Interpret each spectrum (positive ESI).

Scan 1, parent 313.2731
(55.055,39) = C4H7+ | (57.070,32) = C4H9+ | (67.055,40) = C5H7+ | (69.070,100) = C5H9+ | (71.086,16) = C5H11+ | (79.054,14) = C6H7+ | (81.070,86) = C6H9+ | (83.086,92) = C6H11+ | (85.102,10) = C6H13+ | (91.054,11) = C7H7+ | (93.070,27) = C7H9+ | (95.086,92) = C7H11+ | (97.065,18) = C6H9O+ | (97.101,92) = C7H13+ | (105.070,12) = C8H9+ | (107.086,31) = C8H11+ | (109.101,63) = C8H13+ | (111.080,13) = C7H11O+ | (111.117,37) = C8H15+ | (119.086,19) = C9H11+ (loss of C10H26O3) | (121.101,44) = C9H13+ (loss of C10H24O3) | (123.117,33) = C9H15+ (loss of C10H22O3) | (125.133,9) = C9H17+ (loss of C10H20O3) | (133.101,30) = C10H13+ (loss of C9H24O3) | (135.117,36) = C10H15+ (loss of C9H22O3) | (137.096,11) = C9H13O+ (loss of C10H24O2) | (137.133,12) = C10H17+ (loss of C9H20O3) | (147.117,25) = C11H15+ (loss of C8H22O3) | (149.133,32) = C11H17+ (loss of C8H20O3) | (161.133,22) = C12H17+ (loss of C7H20O3) | (163.148,24) = C12H19+ (loss of C7H18O3) | (165.128,10) = C11H17O+ (loss of C8H20O2) | (175.148,16) | (189.164,11) | (245.227,29) = C18H29+ (loss of CH8O3) | (263.237,26) = C18H31O+ (loss of CH6O2)
Result: Ion formula C19H37O3+; adduct and structure open. Likely class: Fatty Acyls. Eluted at 5.1 min.

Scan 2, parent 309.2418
(55.055,22) = C4H7+ | (57.070,25) = C4H9+ | (67.055,36) = C5H7+ | (69.070,41) = C5H9+ | (71.049,11) = C4H7O+ | (71.086,32) = C5H11+ | (79.055,21) = C6H7+ | (80.948,12) | (81.070,100) = C6H9+ | (82.945,11) | (83.086,27) = C6H11+ | (91.054,11) = C7H7+ | (93.070,37) = C7H9+ | (95.049,13) = C6H7O+ | (95.086,67) = C7H11+ | (97.101,27) = C7H13+ | (99.081,28) = C6H11O+ | (105.070,22) = C8H9+ | (107.086,44) = C8H11+ | (109.101,43) = C8H13+ | (119.086,17) = C9H11+ (loss of C10H22O3) | (121.101,29) = C9H13+ (loss of C10H20O3) | (123.117,24) = C9H15+ (loss of C10H18O3) | (125.096,18) = C8H13O+ (loss of C11H20O2) | (133.101,24) = C10H13+ (loss of C9H20O3) | (135.117,25) = C10H15+ (loss of C9H18O3) | (137.060,21) = C8H9O2+ (loss of C11H24O) | (147.117,29) = C11H15+ (loss of C8H18O3) | (149.133,21) = C11H17+ (loss of C8H16O3) | (151.112,27) = C10H15O+ (loss of C9H18O2) | (153.128,10) = C10H17O+ (loss of C9H16O2) | (161.133,24) = C12H17+ (loss of C7H16O3) | (163.148,21) = C12H19+ (loss of C7H14O3) | (167.107,12) = C10H15O2+ (loss of C9H18O) | (259.206,14) = C18H27O+ (loss of CH6O2) | (277.216,84) = C18H29O2+ (loss of CH4O)
Result: Ion formula C19H33O3+; adduct and structure open. Eluted at 5.2 min.

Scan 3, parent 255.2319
(55.055,33) = C4H7+ | (57.034,4) = C3H5O+ (loss of C13H26O) | (57.070,100) = C4H9+ (loss of C12H22O2) | (67.055,24) = C5H7+ (loss of C11H24O2) | (69.070,90) = C5H9+ (loss of C11H22O2) | (71.049,5) = C4H7O+ (loss of C12H24O) | (71.086,67) = C5H11+ (loss of C11H20O2) | (79.055,13) = C6H7+ (loss of C10H24O2) | (80.948,27) | (81.070,57) = C6H9+ (loss of C10H22O2) | (83.086,82) = C6H11+ (loss of C10H20O2) | (85.101,33) = C6H13+ (loss of C10H18O2) | (87.044,5) = C4H7O2+ (loss of C12H24) | (93.070,34) = C7H9+ (loss of C9H22O2) | (95.086,53) = C7H11+ (loss of C9H20O2) | (97.065,30) = C6H9O+ (loss of C10H22O) | (97.101,65) = C7H13+ (loss of C9H18O2) | (107.086,45) = C8H11+ (loss of C8H20O2) | (109.101,34) = C8H13+ (loss of C8H18O2) | (111.081,25) = C7H11O+ (loss of C9H20O) | (111.117,20) = C8H15+ (loss of C8H16O2) | (115.076,10) = C6H11O2+ (loss of C10H20) | (121.101,50) = C9H13+ (loss of C7H18O2) | (123.117,23) = C9H15+ (loss of C7H16O2) | (125.096,29) = C8H13O+ (loss of C8H18O) | (135.117,60) = C10H15+ (loss of C6H16O2) | (137.133,10) = C10H17+ (loss of C6H14O2) | (139.112,26) = C9H15O+ (loss of C7H16O) | (149.133,57) | (153.128,21) = C10H17O+ (loss of C6H14O) | (163.148,34) | (167.144,12) = C11H19O+ (loss of C5H12O) | (177.164,12) = C13H21+ (loss of C3H10O2) | (195.138,12) | (219.211,69) = C16H27+ (loss of 2 H2O) | (237.221,20) = C16H29O+ (loss of H2O)
Result: Ion formula C16H31O2+; adduct and structure open. Eluted at 5.3 min.

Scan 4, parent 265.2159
(55.018,14) = C3H3O+ | (55.055,15) = C4H7+ | (57.070,19) = C4H9+ | (67.055,45) = C5H7+ (loss of C12H22O2) | (69.070,18) = C5H9+ (loss of C12H20O2) | (79.054,18) = C6H7+ (loss of C11H22O2) | (80.948,8) | (81.070,69) = C6H9+ (loss of C11H20O2) | (83.086,12) = C6H11+ (loss of C11H18O2) | (85.065,7) = C5H9O+ (loss of C12H20O) | (85.101,14) = C6H13+ (loss of C11H16O2) | (87.044,6) = C4H7O2+ (loss of C13H22) | (93.070,22) = C7H9+ (loss of C10H20O2) | (95.086,100) = C7H11+ (loss of C10H18O2) | (97.065,6) = C6H9O+ (loss of C11H20O) | (97.101,10) = C7H13+ (loss of C10H16O2) | (107.085,22) = C8H11+ (loss of C9H18O2) | (109.101,55) = C8H13+ (loss of C9H16O2) | (111.081,11) = C7H11O+ (loss of C10H18O) | (113.096,15) = C7H13O+ (loss of C10H16O) | (119.086,8) = C9H11+ (loss of C8H18O2) | (121.101,22) = C9H13+ (loss of C8H16O2) | (123.117,24) = C9H15+ (loss of C8H14O2) | (125.096,18) = C8H13O+ (loss of C9H16O) | (135.117,16) = C10H15+ (loss of C7H14O2) | (137.133,7) = C10H17+ (loss of C7H12O2) | (145.101,7) = C11H13+ (loss of C6H16O2) | (147.117,8) = C11H15+ (loss of C6H14O2) | (149.096,6) = C10H13O+ (loss of C7H16O) | (149.133,10) = C11H17+ (loss of C6H12O2) | (155.107,20) = C9H15O2+ (loss of C8H14) | (163.112,7) = C11H15O+ (loss of C6H14O) | (173.133,6) | (219.211,6) = C16H27+ (loss of CH2O2) | (247.206,9) = C17H27O+ (loss of H2O) | (265.216,63) = C17H29O2+ (precursor)
Result: Ion formula C17H29O2+; adduct and structure open. Eluted at 5.1 min.

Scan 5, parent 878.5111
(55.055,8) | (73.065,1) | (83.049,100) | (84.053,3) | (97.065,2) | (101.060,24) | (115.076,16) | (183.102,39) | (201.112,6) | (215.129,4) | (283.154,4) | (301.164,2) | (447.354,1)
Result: No confident match or formula. Eluted at 5.2 min.

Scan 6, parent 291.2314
(57.070,43) = C4H9+ | (69.034,13) = C4H5O+ | (69.070,24) = C5H9+ | (71.086,9) = C5H11+ | (79.055,15) = C6H7+ | (81.070,23) = C6H9+ | (83.086,13) = C6H11+ | (85.065,16) = C5H9O+ | (93.070,24) = C7H9+ (loss of C12H22O2) | (95.086,29) = C7H11+ (loss of C12H20O2) | (97.101,5) = C7H13+ (loss of C12H18O2) | (107.086,29) = C8H11+ (loss of C11H20O2) | (109.101,14) = C8H13+ (loss of C11H18O2) | (119.085,34) = C9H11+ (loss of C10H20O2) | (121.101,39) = C9H13+ (loss of C10H18O2) | (123.117,8) = C9H15+ (loss of C10H16O2) | (133.102,14) = C10H13+ (loss of C9H18O2) | (135.117,30) = C10H15+ (loss of C9H16O2) | (137.133,5) = C10H17+ (loss of C9H14O2) | (147.117,15) = C11H15+ (loss of C8H16O2) | (149.133,20) = C11H17+ (loss of C8H14O2) | (161.132,30) = C12H17+ (loss of C7H14O2) | (163.112,5) = C11H15O+ (loss of C8H16O) | (163.149,7) = C12H19+ (loss of C7H12O2) | (175.149,25) = C13H19+ (loss of C6H12O2) | (179.107,100) = C11H15O2+ (loss of C8H16) | (189.163,36) = C14H21+ (loss of C5H10O2) | (207.139,20) = C13H19O2+ (loss of C6H12) | (217.195,6) = C16H25+ (loss of C3H6O2) | (221.154,19) = C14H21O2+ (loss of C5H10) | (235.170,33) = C15H23O2+ (loss of C4H8) | (245.227,35) = C18H29+ (loss of CH2O2) | (251.048,6) | (259.207,6) = C18H27O+ (loss of CH4O) | (273.223,8) = C19H29O+ (loss of H2O) | (291.232,100) = C19H31O2+ (precursor)
Result: Ion formula C19H31O2+; adduct and structure open. Eluted at 5.1 min.

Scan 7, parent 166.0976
(59.061,3) | (82.065,1) | (83.061,11) = C4H7N2+ (loss of C4H5NO) | (84.045,5) = C4H6NO+ (loss of C4H6N2) | (84.960,8) | (102.022,2) | (102.970,2) | (107.061,3) | (120.081,2) | (123.092,3) | (124.087,100) = C6H10N3+ (loss of C2H2O) | (125.071,9) = C6H9N2O+ (loss of C2H3N) | (125.082,9) | (125.091,3) | (142.967,4) | (148.087,10) = C8H10N3+ (loss of H2O) | (149.071,5) = C8H9N2O+ (loss of NH3) | (149.082,2) | (150.067,2) | (166.098,50) = C8H12N3O+ (precursor)
Result: Ion C8H12N3O+, likely [M+H]+ of C8H11N3O; structure open. Eluted at 5.3 min.
Chance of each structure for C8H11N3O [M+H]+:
- N-(2,5-dimethylpyrimidin-4-yl)acetamide, CC(=O)Nc1nc(C)ncc1C (in silico) 0.09
- CC(=O)Nc1cnc(C)nc1C (in silico) 0.04
- CC(=O)Nc1nc(C)cnc1C (in silico) 0.04
- not listed 0.83

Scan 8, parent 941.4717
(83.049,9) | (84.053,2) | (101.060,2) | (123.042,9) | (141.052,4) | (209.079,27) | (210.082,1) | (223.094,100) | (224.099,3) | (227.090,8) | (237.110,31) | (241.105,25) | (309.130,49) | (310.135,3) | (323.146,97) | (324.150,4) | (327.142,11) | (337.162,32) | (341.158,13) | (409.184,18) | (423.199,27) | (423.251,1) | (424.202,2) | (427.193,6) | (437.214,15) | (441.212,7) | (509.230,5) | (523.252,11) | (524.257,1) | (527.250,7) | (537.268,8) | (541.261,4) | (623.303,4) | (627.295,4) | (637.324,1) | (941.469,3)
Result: No annotation. Eluted at 5.3 min.

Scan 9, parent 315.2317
(55.055,8) = C4H7+ | (57.034,6) = C3H5O+ | (57.070,13) = C4H9+ | (67.055,3) = C5H7+ | (69.070,57) = C5H9+ | (71.086,6) = C5H11+ | (75.044,8) = C3H7O2+ | (76.076,3) | (80.948,4) | (81.070,10) = C6H9+ | (83.086,18) = C6H11+ | (93.070,14) = C7H9+ | (95.086,11) = C7H11+ | (97.101,10) = C7H13+ | (105.070,4) = C8H9+ | (107.086,12) = C8H11+ | (109.101,5) = C8H13+ | (111.117,4) = C8H15+ | (119.086,4) = C9H11+ (loss of C12H20O2) | (121.101,11) = C9H13+ (loss of C12H18O2) | (123.117,3) = C9H15+ (loss of C12H16O2) | (131.085,3) = C10H11+ (loss of C11H20O2) | (133.101,4) = C10H13+ (loss of C11H18O2) | (135.117,6) = C10H15+ (loss of C11H16O2) | (143.086,3) = C11H11+ (loss of C10H20O2) | (145.101,7) = C11H13+ (loss of C10H18O2) | (147.117,4) = C11H15+ (loss of C10H16O2) | (149.133,21) = C11H17+ (loss of C10H14O2) | (157.102,3) = C12H13+ (loss of C9H18O2) | (159.117,3) = C12H15+ (loss of C9H16O2) | (173.096,5) = C12H13O+ (loss of C9H18O) | (185.133,4) = C14H17+ (loss of C7H14O2) | (189.093,3) | (191.106,4) = C12H15O2+ (loss of C9H16) | (199.148,4) = C15H19+ (loss of C6H12O2) | (315.232,100) = C21H31O2+ (precursor)
Result: Ion formula C21H31O2+; adduct and structure open. Eluted at 5.3 min.

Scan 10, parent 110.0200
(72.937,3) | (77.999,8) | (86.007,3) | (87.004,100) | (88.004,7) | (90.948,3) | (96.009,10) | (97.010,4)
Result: Not annotated. Eluted at 5.3 min.

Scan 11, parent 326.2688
(55.055,6) = C4H7+ | (57.070,7) = C4H9+ | (60.045,30) = C2H6NO+ | (62.060,6) = C2H8NO+ | (67.055,7) = C5H7+ | (69.070,14) = C5H9+ | (71.086,5) = C5H11+ | (80.948,4) | (81.070,17) = C6H9+ | (83.086,12) = C6H11+ | (93.070,5) = C7H9+ | (95.086,18) = C7H11+ | (97.101,11) = C7H13+ | (107.086,5) = C8H11+ | (109.101,13) = C8H13+ | (111.117,5) = C8H15+ | (114.128,11) = C7H16N+ | (119.086,4) = C9H11+ | (121.101,9) = C9H13+ | (123.117,7) = C9H15+ | (133.102,8) = C10H13+ (loss of C9H23NO3) | (135.117,7) = C10H15+ (loss of C9H21NO3) | (137.096,5) = C9H13O+ (loss of C10H23NO2) | (137.132,4) = C10H17+ (loss of C9H19NO3) | (147.117,5) = C11H15+ (loss of C8H21NO3) | (151.148,3) | (154.123,5) = C9H16NO+ (loss of C10H20O2) | (161.133,4) | (186.149,6) = C10H20NO2+ (loss of C9H16O) | (217.195,13) = C16H25+ (loss of C3H11NO3) | (235.206,14) = C16H27O+ (loss of C3H9NO2) | (252.232,26) = C16H30NO+ (loss of C3H6O2) | (284.258,100) = C17H34NO2+ (loss of C2H2O) | (285.262,8) | (294.243,6) = C18H32NO2+ (loss of CH4O) | (326.269,95) = C19H36NO3+ (precursor)
Result: Ion formula C19H36NO3+; adduct and structure open. Eluted at 5.2 min.

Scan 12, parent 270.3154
(57.070,36) = C4H9+ | (60.045,1) | (66.959,1) | (67.055,1) | (69.070,3) = C5H9+ | (71.086,31) = C5H11+ (loss of C13H29N) | (72.089,1) | (80.948,1) | (81.070,1) | (82.945,1) | (83.085,1) | (85.101,16) = C6H13+ (loss of C12H27N) | (95.086,1) | (97.101,3) = C7H13+ (loss of C11H27N) | (105.069,1) | (107.086,1) | (109.101,1) | (121.101,1) | (123.117,1) | (127.112,1) | (201.163,1) | (223.173,1) | (270.316,100) = C18H40N+ (precursor)
Result: Ion formula C18H40N+; adduct and structure open. Eluted at 5.2 min.

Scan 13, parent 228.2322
(55.055,9) = C4H7+ (loss of C10H23NO) | (56.050,2) = C3H6N+ (loss of C11H24O) | (57.070,9) = C4H9+ (loss of C10H21NO) | (67.055,2) = C5H7+ (loss of C9H23NO) | (69.070,15) = C5H9+ (loss of C9H21NO) | (70.065,13) = C4H8N+ (loss of C10H22O) | (71.086,4) = C5H11+ (loss of C9H19NO) | (81.070,2) = C6H9+ (loss of C8H21NO) | (83.086,13) = C6H11+ (loss of C8H19NO) | (84.081,18) = C5H10N+ (loss of C9H20O) | (85.101,1) | (95.086,3) = C7H11+ (loss of C7H19NO) | (97.101,7) = C7H13+ (loss of C7H17NO) | (98.097,2) = C6H12N+ (loss of C8H18O) | (111.117,1) = C8H15+ (loss of C6H15NO) | (119.975,1) | (163.965,2) | (185.128,1) | (210.222,4) = C14H28N+ (loss of H2O) | (228.232,100) = C14H30NO+ (precursor)
Result: Ion formula C14H30NO+; adduct and structure open. Eluted at 5.4 min.

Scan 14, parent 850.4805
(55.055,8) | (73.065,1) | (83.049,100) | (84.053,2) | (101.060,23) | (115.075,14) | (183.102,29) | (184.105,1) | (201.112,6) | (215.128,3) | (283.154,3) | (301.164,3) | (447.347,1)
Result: No confident match or formula. Eluted at 5.2 min.

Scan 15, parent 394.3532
(57.070,7) = C4H9+ | (69.070,2) | (71.086,6) = C5H11+ | (73.029,3) | (81.070,1) | (85.101,4) | (87.044,1) | (89.060,100) | (90.063,2) | (95.086,1) | (107.070,10) = C4H11O3+ | (107.086,1) | (109.102,1) | (121.065,3) | (133.086,49) | (134.089,2) | (135.117,2) | (151.097,9) = C6H15O4+ | (177.112,10) | (195.123,95) = C8H19O5+ (loss of C13H29N) | (196.127,4) | (361.273,2) | (362.278,2) | (377.327,3)
Result: Ion C21H48NO5+, likely [M+NH4]+ of C21H44O5; structure open. Likely class: Organooxygen compounds. Eluted at 5.1 min.
Chance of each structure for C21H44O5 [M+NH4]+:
- 2-[2-[2-(2-tridecoxyethoxy)ethoxy]ethoxy]ethanol, CCCCCCCCCCCCCOCCOCCOCCOCCO 0.13
- 2-[2-[2-(2-tridecan-7-yloxyethoxy)ethoxy]ethoxy]ethanol, CCCCCCC(CCCCCC)OCCOCCOCCOCCO 0.06
- CCCCCCCCCCCC(C)OCCOCCOCCOCCO (in silico) 0.04
- not listed 0.77

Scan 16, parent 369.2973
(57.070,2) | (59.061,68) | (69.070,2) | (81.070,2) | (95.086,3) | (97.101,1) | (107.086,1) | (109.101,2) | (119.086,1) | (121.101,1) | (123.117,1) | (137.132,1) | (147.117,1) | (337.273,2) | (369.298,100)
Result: No confident match or formula. Eluted at 5.3 min.

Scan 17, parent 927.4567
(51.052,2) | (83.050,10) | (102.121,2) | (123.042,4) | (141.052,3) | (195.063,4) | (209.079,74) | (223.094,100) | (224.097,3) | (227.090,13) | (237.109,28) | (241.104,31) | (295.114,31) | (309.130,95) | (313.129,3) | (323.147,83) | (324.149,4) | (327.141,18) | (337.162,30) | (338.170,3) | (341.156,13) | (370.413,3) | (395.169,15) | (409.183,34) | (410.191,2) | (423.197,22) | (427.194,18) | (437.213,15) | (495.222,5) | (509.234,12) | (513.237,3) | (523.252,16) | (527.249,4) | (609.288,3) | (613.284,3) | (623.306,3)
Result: No confident match or formula. Eluted at 5.2 min.

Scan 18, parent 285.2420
(55.055,23) = C4H7+ | (57.070,61) = C4H9+ | (67.055,34) = C5H7+ | (69.070,74) = C5H9+ | (71.049,13) = C4H7O+ | (71.086,60) = C5H11+ | (79.054,12) = C6H7+ | (81.070,75) = C6H9+ | (83.086,65) = C6H11+ | (85.065,22) = C5H9O+ | (85.101,83) = C6H13+ | (93.070,15) = C7H9+ (loss of C10H24O3) | (95.086,87) = C7H11+ (loss of C10H22O3) | (97.101,79) = C7H13+ (loss of C10H20O3) | (99.081,43) | (107.086,23) = C8H11+ (loss of C9H22O3) | (109.101,52) = C8H13+ (loss of C9H20O3) | (111.117,36) = C8H15+ (loss of C9H18O3) | (113.096,90) | (119.085,16) = C9H11+ (loss of C8H22O3) | (121.101,31) = C9H13+ (loss of C8H20O3) | (123.117,38) = C9H15+ (loss of C8H18O3) | (125.132,11) = C9H17+ (loss of C8H16O3) | (133.101,31) = C10H13+ (loss of C7H20O3) | (135.117,22) = C10H15+ (loss of C7H18O3) | (137.133,20) = C10H17+ (loss of C7H16O3) | (141.127,13) | (147.117,19) = C11H15+ (loss of C6H18O3) | (151.148,18) = C11H19+ (loss of C6H14O3) | (161.133,21) | (207.211,11) | (217.195,57) = C16H25+ (loss of CH8O3) | (225.221,21) | (235.206,28) = C16H27O+ (loss of CH6O2) | (253.216,17) | (271.227,100)
Result: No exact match. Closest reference: Methyl 12-hydroxyoctadecanoate, CCCCCCC(O)CCCCCCCCCCC(=O)OC ([M+H]+ 315.2894), shifted by -30.0470 (-C2H6). Ion C17H33O3+, neutral C17H32O3. The formula is firmer than the structure. Eluted at 5.1 min.

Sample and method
Source given for the study: environmental samples
Instrument: Q Exactive
Preparation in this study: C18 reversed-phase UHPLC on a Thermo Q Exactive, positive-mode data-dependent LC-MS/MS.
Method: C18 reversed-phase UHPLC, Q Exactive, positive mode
Title: EMP 500 Metabolomics
Tags: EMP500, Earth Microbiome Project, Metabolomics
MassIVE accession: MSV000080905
